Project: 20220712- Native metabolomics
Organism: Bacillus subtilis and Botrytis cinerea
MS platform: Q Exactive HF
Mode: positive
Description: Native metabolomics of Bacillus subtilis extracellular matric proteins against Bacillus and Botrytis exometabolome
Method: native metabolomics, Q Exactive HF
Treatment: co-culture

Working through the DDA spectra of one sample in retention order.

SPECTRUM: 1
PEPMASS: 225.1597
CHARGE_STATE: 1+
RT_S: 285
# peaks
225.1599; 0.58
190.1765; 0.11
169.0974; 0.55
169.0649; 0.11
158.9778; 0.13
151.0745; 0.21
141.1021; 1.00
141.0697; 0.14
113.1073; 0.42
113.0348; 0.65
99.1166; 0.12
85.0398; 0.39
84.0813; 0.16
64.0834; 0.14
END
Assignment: The ion is C12H21N2O2+.
Possible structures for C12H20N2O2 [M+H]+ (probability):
  3,4-bis(tert-butylamino)cyclobut-3-ene-1,2-dione, CC(C)(C)Nc1c(NC(C)(C)C)c(=O)c1=O 0.13
  3,4-bis(butylamino)cyclobut-3-ene-1,2-dione, CCCCNc1c(NCCCC)c(=O)c1=O 0.04
  something else 0.83
Fragment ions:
  m/z 84.0813 C5H10N+
  m/z 85.0398 C3H5N2O+
  m/z 99.1166 C7H15+
  m/z 113.0348 C4H5N2O2+
  m/z 113.1073 C6H13N2+
  m/z 141.1021 C7H13N2O+ loss of C5H8O
  m/z 169.0974 C8H13N2O2+ loss of C4H8
  m/z 225.1599 C12H21N2O2+ (precursor)

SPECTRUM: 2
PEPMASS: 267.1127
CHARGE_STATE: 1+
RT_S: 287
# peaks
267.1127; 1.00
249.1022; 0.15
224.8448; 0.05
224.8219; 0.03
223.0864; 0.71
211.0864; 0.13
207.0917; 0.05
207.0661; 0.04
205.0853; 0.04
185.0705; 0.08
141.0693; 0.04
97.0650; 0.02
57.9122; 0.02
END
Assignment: C16H15N2O2+; most likely C16H14N2O2 as [M+H]+. No structure assigned.
Possible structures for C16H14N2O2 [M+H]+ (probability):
  O=CCCCC(=O)c1nccc2c1[nH]c1ccccc12 (in silico) 0.11
  CC(=O)CCC(=O)c1nccc2c1[nH]c1ccccc12 (in silico) 0.05
  something else 0.84
Fragment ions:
  m/z 141.0693 C11H9+
  m/z 185.0705 C11H9N2O+ loss of C5H6O
  m/z 207.0917 C14H11N2+ loss of C2H4O2
  m/z 211.0864 C13H11N2O+ loss of C3H4O
  m/z 223.0864 C14H11N2O+ loss of C2H4O
  m/z 249.1022 C16H13N2O+ loss of H2O
  m/z 267.1127 C16H15N2O2+ (precursor)

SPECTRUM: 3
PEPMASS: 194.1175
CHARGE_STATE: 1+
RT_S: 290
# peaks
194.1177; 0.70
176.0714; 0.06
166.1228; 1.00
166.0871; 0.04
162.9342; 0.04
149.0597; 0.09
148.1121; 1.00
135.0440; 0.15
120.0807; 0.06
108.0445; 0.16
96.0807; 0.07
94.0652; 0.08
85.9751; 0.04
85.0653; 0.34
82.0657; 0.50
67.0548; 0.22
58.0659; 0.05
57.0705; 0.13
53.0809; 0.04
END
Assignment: The ion is C11H16NO2+.
Fragment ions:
  m/z 57.0705 C4H9+
  m/z 58.0659 C3H8N+
  m/z 67.0548 C5H7+
  m/z 82.0657 C5H8N+
  m/z 85.0653 C5H9O+
  m/z 94.0652 C6H8N+
  m/z 96.0807 C6H10N+ loss of C5H6O2
  m/z 108.0445 C6H6NO+ loss of C5H10O
  m/z 120.0807 C8H10N+ loss of C3H6O2
  m/z 135.0440 C8H7O2+ loss of C3H9N
  m/z 148.1121 C10H14N+ loss of CH2O2
  m/z 149.0597 C9H9O2+ loss of C2H7N
  m/z 166.1228 C10H16NO+ loss of CO
  m/z 194.1177 C11H16NO2+ (precursor)

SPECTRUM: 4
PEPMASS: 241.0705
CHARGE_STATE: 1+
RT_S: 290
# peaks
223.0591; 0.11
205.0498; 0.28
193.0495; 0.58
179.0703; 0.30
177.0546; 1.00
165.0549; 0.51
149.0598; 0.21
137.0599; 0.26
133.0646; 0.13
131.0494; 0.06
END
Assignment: C11H13O6+; most likely C11H12O6 as [M+H]+. No structure assigned.
Fragment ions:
  m/z 131.0494 C9H7O+
  m/z 133.0646 C9H9O+
  m/z 137.0599 C8H9O2+
  m/z 149.0598 C9H9O2+ loss of C2H4O4
  m/z 165.0549 C9H9O3+ loss of C2H4O3
  m/z 177.0546 C10H9O3+ loss of CH2O2 + H2O
  m/z 179.0703 C10H11O3+ loss of CH2O3
  m/z 193.0495 C10H9O4+ loss of CH4O2
  m/z 205.0498 C11H9O4+ loss of 2 H2O

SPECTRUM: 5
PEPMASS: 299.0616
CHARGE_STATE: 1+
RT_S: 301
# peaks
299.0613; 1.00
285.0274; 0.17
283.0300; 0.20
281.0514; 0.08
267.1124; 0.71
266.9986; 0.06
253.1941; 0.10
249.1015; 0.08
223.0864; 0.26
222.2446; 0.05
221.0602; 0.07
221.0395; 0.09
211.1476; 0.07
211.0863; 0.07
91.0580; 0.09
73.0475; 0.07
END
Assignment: No confident match or formula.

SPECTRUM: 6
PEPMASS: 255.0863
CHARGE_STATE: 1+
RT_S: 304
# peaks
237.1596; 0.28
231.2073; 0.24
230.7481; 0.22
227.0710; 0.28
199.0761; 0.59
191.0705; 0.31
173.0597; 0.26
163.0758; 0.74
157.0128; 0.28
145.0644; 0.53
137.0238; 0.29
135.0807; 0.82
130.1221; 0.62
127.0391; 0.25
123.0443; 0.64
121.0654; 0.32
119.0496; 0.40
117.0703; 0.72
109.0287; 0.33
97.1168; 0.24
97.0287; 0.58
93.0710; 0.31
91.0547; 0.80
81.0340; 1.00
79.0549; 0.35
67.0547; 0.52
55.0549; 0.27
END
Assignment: The ion is C12H15O6+.
Fragment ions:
  m/z 55.0549 C4H7+
  m/z 67.0547 C5H7+
  m/z 79.0549 C6H7+
  m/z 81.0340 C5H5O+
  m/z 91.0547 C7H7+
  m/z 93.0710 C7H9+
  m/z 97.0287 C5H5O2+
  m/z 109.0287 C6H5O2+
  m/z 117.0703 C9H9+
  m/z 119.0496 C8H7O+
  m/z 121.0654 C8H9O+
  m/z 123.0443 C7H7O2+
  m/z 127.0391 C6H7O3+
  m/z 135.0807 C9H11O+
  m/z 137.0238 C7H5O3+
  m/z 145.0644 C10H9O+
  m/z 157.0128 C6H5O5+ loss of C6H10O
  m/z 163.0758 C10H11O2+ loss of C2H4O4
  m/z 173.0597 C11H9O2+ loss of CH6O4
  m/z 191.0705 C11H11O3+ loss of CH2O2 + H2O

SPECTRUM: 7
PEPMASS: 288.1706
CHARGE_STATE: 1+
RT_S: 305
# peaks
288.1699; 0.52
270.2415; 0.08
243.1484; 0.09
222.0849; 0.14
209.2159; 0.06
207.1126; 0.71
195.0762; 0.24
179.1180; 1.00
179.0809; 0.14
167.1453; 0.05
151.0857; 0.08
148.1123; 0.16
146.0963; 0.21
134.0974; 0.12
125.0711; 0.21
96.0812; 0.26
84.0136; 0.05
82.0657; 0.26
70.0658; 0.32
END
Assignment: The ion is C16H22N3O2+.
Fragment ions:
  m/z 70.0658 C4H8N+
  m/z 82.0657 C5H8N+
  m/z 96.0812 C6H10N+
  m/z 125.0711 C6H9N2O+
  m/z 134.0974 C9H12N+
  m/z 146.0963 C10H12N+
  m/z 148.1123 C10H14N+
  m/z 179.0809 C9H11N2O2+
  m/z 179.1180 C10H15N2O+
  m/z 207.1126 C11H15N2O2+ loss of C5H7N
  m/z 288.1699 C16H22N3O2+ (precursor)

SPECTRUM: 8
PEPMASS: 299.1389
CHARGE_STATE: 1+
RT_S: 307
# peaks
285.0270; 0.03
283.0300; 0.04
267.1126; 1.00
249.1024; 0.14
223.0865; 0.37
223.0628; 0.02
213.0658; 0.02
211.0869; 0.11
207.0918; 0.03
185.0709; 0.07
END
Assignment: C17H19N2O3+; most likely C17H18N2O3 as [M+H]+. No structure assigned. Likely class: Harmala alkaloids.
Fragment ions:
  m/z 185.0709 C11H9N2O+
  m/z 211.0869 C13H11N2O+ loss of C4H8O2
  m/z 223.0865 C14H11N2O+ loss of C3H8O2
  m/z 249.1024 C16H13N2O+ loss of CH6O2
  m/z 267.1126 C16H15N2O2+ loss of CH4O

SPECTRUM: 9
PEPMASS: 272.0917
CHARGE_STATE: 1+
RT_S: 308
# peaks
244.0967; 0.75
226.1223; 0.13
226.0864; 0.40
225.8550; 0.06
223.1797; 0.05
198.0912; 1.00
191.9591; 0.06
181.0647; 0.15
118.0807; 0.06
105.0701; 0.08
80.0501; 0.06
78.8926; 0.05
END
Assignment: The ion is C15H14NO4+. Likely class: Carboxylic acids and derivatives.
Possible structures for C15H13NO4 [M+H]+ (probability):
  O=Cc1ccc2n1C(Cc1ccc(O)cc1)C(=O)OC2 0.12
  something else 0.88
Fragment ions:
  m/z 80.0501 C5H6N+
  m/z 105.0701 C8H9+
  m/z 181.0647 C13H9O+ loss of C2H5NO3
  m/z 198.0912 C13H12NO+ loss of C2H2O3
  m/z 226.0864 C14H12NO2+ loss of CH2O2
  m/z 244.0967 C14H14NO3+ loss of CO

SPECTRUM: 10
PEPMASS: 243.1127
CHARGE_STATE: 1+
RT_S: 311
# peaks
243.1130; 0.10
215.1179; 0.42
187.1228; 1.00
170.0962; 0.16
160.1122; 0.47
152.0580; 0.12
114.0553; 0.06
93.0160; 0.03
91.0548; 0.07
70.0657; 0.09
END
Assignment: The ion is C14H15N2O2+.
Fragment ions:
  m/z 70.0657 C4H8N+
  m/z 91.0548 C7H7+
  m/z 114.0553 C5H8NO2+
  m/z 152.0580 C7H8N2O2+•
  m/z 160.1122 C11H14N+ loss of C3HNO2
  m/z 170.0962 C12H12N+ loss of C2H3NO2
  m/z 187.1228 C12H15N2+ loss of C2O2
  m/z 215.1179 C13H15N2O+ loss of CO
  m/z 243.1130 C14H15N2O2+ (precursor)

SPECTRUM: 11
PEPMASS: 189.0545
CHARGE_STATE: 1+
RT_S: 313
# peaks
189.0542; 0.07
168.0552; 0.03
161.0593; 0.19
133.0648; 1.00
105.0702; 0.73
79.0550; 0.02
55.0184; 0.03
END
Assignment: The ion is C11H9O3+.
Fragment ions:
  m/z 105.0702 C8H9+ loss of C3O3
  m/z 133.0648 C9H9O+ loss of C2O2
  m/z 161.0593 C10H9O2+ loss of CO
  m/z 189.0542 C11H9O3+ (precursor)

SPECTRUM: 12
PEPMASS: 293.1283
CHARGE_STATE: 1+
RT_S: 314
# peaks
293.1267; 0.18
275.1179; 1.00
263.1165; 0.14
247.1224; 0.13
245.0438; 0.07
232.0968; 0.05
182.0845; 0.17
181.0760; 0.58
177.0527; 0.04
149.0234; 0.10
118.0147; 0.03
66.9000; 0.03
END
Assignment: The ion is C18H17N2O2+.
Fragment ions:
  m/z 181.0760 C12H9N2+
  m/z 182.0845 C12H10N2+•
  m/z 275.1179 C18H15N2O+ loss of H2O
  m/z 293.1267 C18H17N2O2+ (precursor)

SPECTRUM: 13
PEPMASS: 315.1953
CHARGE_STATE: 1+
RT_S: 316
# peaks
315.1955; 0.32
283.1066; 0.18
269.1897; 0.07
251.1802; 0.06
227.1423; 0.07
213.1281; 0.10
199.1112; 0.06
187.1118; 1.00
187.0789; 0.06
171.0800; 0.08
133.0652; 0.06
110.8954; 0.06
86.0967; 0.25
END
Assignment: Unassigned.

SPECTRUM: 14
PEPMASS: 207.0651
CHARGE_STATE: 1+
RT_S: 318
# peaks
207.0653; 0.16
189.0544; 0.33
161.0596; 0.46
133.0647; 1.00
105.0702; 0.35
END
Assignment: The ion is C11H11O4+.
Fragment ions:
  m/z 105.0702 C8H9+
  m/z 133.0647 C9H9O+ loss of C2H2O3
  m/z 161.0596 C10H9O2+ loss of CH2O2
  m/z 189.0544 C11H9O3+ loss of H2O
  m/z 207.0653 C11H11O4+ (precursor)

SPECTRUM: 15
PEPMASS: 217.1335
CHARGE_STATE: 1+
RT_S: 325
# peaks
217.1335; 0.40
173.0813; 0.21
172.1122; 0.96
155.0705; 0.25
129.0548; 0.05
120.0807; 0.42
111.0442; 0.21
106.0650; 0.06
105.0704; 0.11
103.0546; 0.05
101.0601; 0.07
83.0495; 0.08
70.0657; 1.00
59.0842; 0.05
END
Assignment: C13H17N2O+; most likely C13H16N2O as [M+H]+. No structure assigned.
Fragment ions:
  m/z 70.0657 C4H8N+
  m/z 83.0495 C5H7O+
  m/z 103.0546 C8H7+
  m/z 105.0704 C8H9+
  m/z 106.0650 C7H8N+
  m/z 120.0807 C8H10N+ loss of C5H7NO
  m/z 172.1122 C12H14N+ loss of CH3NO
  m/z 217.1335 C13H17N2O+ (precursor)

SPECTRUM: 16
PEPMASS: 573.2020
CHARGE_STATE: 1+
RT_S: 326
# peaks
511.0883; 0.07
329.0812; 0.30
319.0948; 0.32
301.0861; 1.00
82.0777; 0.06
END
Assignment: No annotation.

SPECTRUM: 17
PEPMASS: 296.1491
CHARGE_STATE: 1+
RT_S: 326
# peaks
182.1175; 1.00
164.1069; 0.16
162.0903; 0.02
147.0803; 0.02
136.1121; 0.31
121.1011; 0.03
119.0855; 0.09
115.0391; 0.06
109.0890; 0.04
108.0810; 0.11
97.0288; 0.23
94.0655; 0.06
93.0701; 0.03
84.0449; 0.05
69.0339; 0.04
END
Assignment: The ion is C15H22NO5+.
Fragment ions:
  m/z 84.0449 C4H6NO+
  m/z 94.0655 C6H8N+
  m/z 97.0288 C5H5O2+
  m/z 108.0810 C7H10N+
  m/z 115.0391 C5H7O3+
  m/z 119.0855 C9H11+
  m/z 136.1121 C9H14N+
  m/z 164.1069 C10H14NO+
  m/z 182.1175 C10H16NO2+

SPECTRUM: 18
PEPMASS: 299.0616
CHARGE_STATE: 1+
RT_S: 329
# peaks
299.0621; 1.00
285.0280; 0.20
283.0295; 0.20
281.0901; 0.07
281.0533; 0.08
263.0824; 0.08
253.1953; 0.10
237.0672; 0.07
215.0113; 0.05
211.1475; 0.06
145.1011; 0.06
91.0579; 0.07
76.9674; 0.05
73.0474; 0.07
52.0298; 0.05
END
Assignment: No confident match or formula.
